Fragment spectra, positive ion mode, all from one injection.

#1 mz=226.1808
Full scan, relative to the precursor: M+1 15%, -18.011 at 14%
- 226.1804 [100] [C13H24NO2+ precursor]
- 173.1328 [53] [C13H17+ loss of 2 H2O + NH3]
- 95.0857 [52] [C7H11+]
- 81.0701 [50] [C6H9+]
- 180.1754 [48] [C12H22N+ loss of CH2O2]
- 163.1484 [44] [C12H19+ loss of CH5NO2]
- 107.0856 [38] [C8H11+]
- 83.0856 [28] [C6H11+]
- 209.1547 [25] [C13H21O2+ loss of NH3]
- 67.0544 [22]
- 93.0698 [21] [C7H9+]
- 191.1434 [18] [C13H19O+ loss of H2O + NH3]
- 149.1330 [16] [C11H17+ loss of C2H7NO2]
- 121.1012 [14] [C9H13+]
- 69.0699 [14]
- 166.0328 [13]
- 131.0860 [13] [C10H11+ loss of C3H13NO2]
- 79.0542 [12] [C6H7+]
Assignment: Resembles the [M+H-H2O]+ spectrum of Brassylic acid (O=C(O)CCCCCCCCCCCC(=O)O, m/z 227.1642); the precursor differs by +HN -O. That gives C13H24NO2+. The scaffold is a hypothesis. Retention time: 1.7 min. Energy setting: 30.

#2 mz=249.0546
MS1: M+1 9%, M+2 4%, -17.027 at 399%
- 152.0710 [100] [C8H10NO2+ from *Oc1ccc(NC(C)=O)cc1]
- 232.0280 [93] [C8H10NO5S+ loss of NH3]
- 110.0601 [3]
Assignment: Best structure, with high confidence: Paracetamol sulfate, CC(=O)Nc1ccc(OS(=O)(=O)O)cc1 (C8H9NO5S, [M+NH4]+). Class: Organic sulfuric acids and derivatives. Retention time: 1.7 min. Energy setting: 30.
Candidates for C8H9NO5S [M+NH4]+, with the chance of each: Paracetamol sulfate, CC(=O)Nc1ccc(OS(=O)(=O)O)cc1: 96%; none of these: 4%

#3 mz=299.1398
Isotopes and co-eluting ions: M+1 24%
- 299.1396 [100] [C17H19N2O3+ precursor]
- 116.0708 [21] [C5H10NO2+]
- 271.1447 [18] [C16H19N2O2+ loss of CO]
- 140.0710 [7] [C7H10NO2+]
- 254.0099 [5]
- 70.0652 [5] [C4H8N+]
- 284.1165 [4] [C16H16N2O3+•]
- 86.0966 [4] [C5H12N+]
- 156.1022 [3] [C8H14NO2+]
- 225.1020 [3] [C14H13N2O+ loss of C3H6O2]
- 240.1258 [3] [C15H16N2O+•]
- 174.0528 [3]
- 257.1292 [3] [C15H17N2O2+ loss of C2H2O]
- 239.1186 [3] [C15H15N2O+ loss of C2H4O2]
- 168.0659 [3] [C8H10NO3+]
- 254.1175 [3] [C16H16NO2+ loss of CH3NO]
- 212.1314 [2] [C14H16N2+•]
- 182.1178 [2]
Assignment: C17H19N2O3+; most likely C17H18N2O3 as [M+H]+. No structure assigned. Retention time: 1.7 min. Energy setting: 30.

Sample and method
Organism or sample type: Homo sapiens
Acquired on: Thermo Q Exactive Plus Orbitrap
This injection: material: jejunum lumen supernatant; time: time point 15; method: HILIC, positive mode; factor: Time point 15
Study: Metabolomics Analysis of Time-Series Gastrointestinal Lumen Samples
